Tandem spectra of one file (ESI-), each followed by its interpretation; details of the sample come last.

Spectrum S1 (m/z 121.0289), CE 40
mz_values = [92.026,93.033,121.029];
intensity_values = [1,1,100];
ion = ["","C6H5O- loss of CO","precursor"]
ID: C7H5O2-; most likely C7H6O2 as [M-H]-. No structure assigned. Class: Organooxygen compounds. Observed at 0.1 min.
Ranked candidates for C7H6O2 [M-H]-: 4-hydroxybenzaldehyde, O=Cc1ccc(O)cc1 0.30; 3-Hydroxybenzaldehyde, O=Cc1cccc(O)c1 0.25; 3-(hydroxymethylidene)cyclopenta-1,4-diene-1-carbaldehyde, O=CC1=CC(=CO)C=C1 0.24; other 0.21

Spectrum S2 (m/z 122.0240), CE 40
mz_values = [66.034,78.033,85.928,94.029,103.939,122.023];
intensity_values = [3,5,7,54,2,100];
ion = ["C4H4N- loss of C2O2","C5H4N- loss of CO2","","C5H4NO- loss of CO","","precursor"]
ID: C6H4NO2-; most likely C6H5NO2 as [M-H]-. No structure assigned. Observed at 0.1 min.
Ranked candidates for C6H5NO2 [M-H]-: Isonicotinic acid, O=C(O)c1ccncc1 0.24; nicotinic acid, O=C(O)c1cccnc1 0.10; 1,4-dihydrofuro[3,4-b]pyrrol-6-one, O=C1OCc2cc[nH]c21 0.10; 2-hydroxy-4-iminocyclohexa-2,5-dien-1-one, N=C1C=CC(=O)C(O)=C1 0.06; 1H-pyrrole-2,5-dicarbaldehyde, O=Cc1ccc(C=O)[nH]1 0.05; other 0.45

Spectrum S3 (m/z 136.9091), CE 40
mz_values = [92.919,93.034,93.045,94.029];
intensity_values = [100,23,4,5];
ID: Unassigned. Observed at 0.1 min.

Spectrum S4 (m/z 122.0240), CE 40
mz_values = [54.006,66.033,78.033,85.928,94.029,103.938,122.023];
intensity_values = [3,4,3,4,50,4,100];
ion = ["","C4H4N- loss of C2O2","C5H4N- loss of CO2","","C5H4NO- loss of CO","","precursor"]
ID: C6H4NO2-; most likely C6H5NO2 as [M-H]-. No structure assigned. Observed at 0.1 min.
Ranked candidates for C6H5NO2 [M-H]-: Isonicotinic acid, O=C(O)c1ccncc1 0.24; nicotinic acid, O=C(O)c1cccnc1 0.10; 1,4-dihydrofuro[3,4-b]pyrrol-6-one, O=C1OCc2cc[nH]c21 0.10; 2-hydroxy-4-iminocyclohexa-2,5-dien-1-one, N=C1C=CC(=O)C(O)=C1 0.06; 1H-pyrrole-2,5-dicarbaldehyde, O=Cc1ccc(C=O)[nH]1 0.05; other 0.45

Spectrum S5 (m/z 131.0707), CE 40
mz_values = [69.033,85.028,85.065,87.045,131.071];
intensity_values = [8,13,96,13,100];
ion = ["C4H5O- loss of C2H6O2","C4H5O2- loss of C2H6O","C5H9O- loss of CH2O2","C4H7O2- loss of C2H4O","precursor"]
ID: The ion is C6H11O3-. Observed at 0.1 min.

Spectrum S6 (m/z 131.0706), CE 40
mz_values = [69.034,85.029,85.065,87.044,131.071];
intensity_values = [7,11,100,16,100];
ion = ["C4H5O- loss of C2H6O2","C4H5O2- loss of C2H6O","C5H9O- loss of CH2O2","C4H7O2- loss of C2H4O","precursor"]
ID: The ion is C6H11O3-. Observed at 0.1 min.

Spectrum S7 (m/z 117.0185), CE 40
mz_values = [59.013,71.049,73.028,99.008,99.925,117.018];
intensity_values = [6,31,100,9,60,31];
ion = ["C2H3O2- loss of C2H2O2","","C3H5O2- loss of CO2","C4H3O3- loss of H2O","","precursor"]
ID: The ion is C4H5O4-. Observed at 0.1 min.

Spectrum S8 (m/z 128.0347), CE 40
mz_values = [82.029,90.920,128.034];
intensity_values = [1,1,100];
ion = ["C4H4NO- loss of CH2O2","","precursor"]
ID: The ion is C5H6NO3-. Observed at 0.1 min.

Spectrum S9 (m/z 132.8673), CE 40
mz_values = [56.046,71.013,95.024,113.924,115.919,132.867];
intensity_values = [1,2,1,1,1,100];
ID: Unassigned. Observed at 0.1 min.

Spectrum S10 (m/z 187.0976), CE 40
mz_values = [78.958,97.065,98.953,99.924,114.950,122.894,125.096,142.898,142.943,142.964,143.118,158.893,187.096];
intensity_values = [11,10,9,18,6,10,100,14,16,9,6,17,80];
ion = ["","C6H9O- loss of C3H6O3","","","","","C8H13O- loss of CH2O3","","","","","","precursor"]
ID: C9H15O4-; most likely C9H16O4 as [M-H]-. No structure assigned. Class: Fatty Acyls. Observed at 0.1 min.
Ranked candidates for C9H16O4 [M-H]-: Azelaic acid, O=C(O)CCCCCCCC(=O)O 0.32; 3-ethylheptanedioic acid, CCC(CCCC(=O)O)CC(=O)O 0.12; 3-propylhexanedioic acid, CCCC(CCC(=O)O)CC(=O)O 0.08; 4-methyloctanedioic acid, CC(CCCC(=O)O)CCC(=O)O 0.04; other 0.44

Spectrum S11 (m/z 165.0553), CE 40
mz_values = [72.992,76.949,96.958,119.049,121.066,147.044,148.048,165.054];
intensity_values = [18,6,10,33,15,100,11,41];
ion = ["C2HO3- loss of C7H8","","","C8H7O- loss of CH2O2","C8H9O- loss of CO2","C9H7O2- loss of H2O","","precursor"]
ID: The ion is C9H9O3-. Observed at 0.1 min.

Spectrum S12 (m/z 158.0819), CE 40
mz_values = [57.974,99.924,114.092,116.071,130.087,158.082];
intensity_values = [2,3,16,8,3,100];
ion = ["","","C6H12NO- loss of CO2","C5H10NO2- loss of C2H2O","C6H12NO2- loss of CO","precursor"]
ID: The ion is C7H12NO3-. Class: Carboxylic acids and derivatives. Observed at 0.1 min.

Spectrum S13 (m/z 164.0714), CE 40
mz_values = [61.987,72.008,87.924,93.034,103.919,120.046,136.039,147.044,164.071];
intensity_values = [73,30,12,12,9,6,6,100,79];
ion = ["","C2H2NO2- loss of C7H8","","C6H5O- loss of C3H5NO","","C7H6NO- loss of C2H4O","C7H6NO2- loss of C2H4","C9H7O2- loss of NH3","precursor"]
ID: The ion is C9H10NO2-. Class: Carboxylic acids and derivatives. Observed at 0.1 min.

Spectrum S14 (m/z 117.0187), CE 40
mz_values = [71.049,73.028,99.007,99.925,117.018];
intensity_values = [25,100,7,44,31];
ion = ["","C3H5O2- loss of CO2","C4H3O3- loss of H2O","","precursor"]
ID: The ion is C4H5O4-. Observed at 0.1 min.

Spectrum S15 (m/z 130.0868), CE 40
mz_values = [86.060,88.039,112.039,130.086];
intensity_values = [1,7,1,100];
ion = ["C4H8NO- loss of C2H4O","C3H6NO2- loss of C3H6","","precursor"]
ID: The ion is C6H12NO2-. Class: Carboxylic acids and derivatives. Observed at 0.1 min.

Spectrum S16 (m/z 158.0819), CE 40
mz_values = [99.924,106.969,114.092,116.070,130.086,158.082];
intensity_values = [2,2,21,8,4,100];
ion = ["","","C6H12NO- loss of CO2","C5H10NO2- loss of C2H2O","C6H12NO2- loss of CO","precursor"]
ID: The ion is C7H12NO3-. Class: Carboxylic acids and derivatives. Observed at 0.1 min.

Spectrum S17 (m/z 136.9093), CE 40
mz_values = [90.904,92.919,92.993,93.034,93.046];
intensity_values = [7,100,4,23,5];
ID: No annotation. Observed at 0.1 min.

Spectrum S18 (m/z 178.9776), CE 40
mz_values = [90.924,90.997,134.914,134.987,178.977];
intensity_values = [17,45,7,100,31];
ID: Unknown. Observed at 0.1 min.

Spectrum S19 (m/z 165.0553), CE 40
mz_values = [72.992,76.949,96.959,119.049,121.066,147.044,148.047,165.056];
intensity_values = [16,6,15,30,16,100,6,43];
ion = ["C2HO3- loss of C7H8","","","C8H7O- loss of CH2O2","C8H9O- loss of CO2","C9H7O2- loss of H2O","","precursor"]
ID: The ion is C9H9O3-. Observed at 0.1 min.

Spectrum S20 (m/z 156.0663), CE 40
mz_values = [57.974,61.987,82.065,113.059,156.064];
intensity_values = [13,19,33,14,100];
ion = ["","","C5H8N- loss of C2H2O3","C6H9O2- loss of HNCO","precursor"]
ID: The ion is C7H10NO3-. Class: Carboxylic acids and derivatives. Observed at 0.1 min.
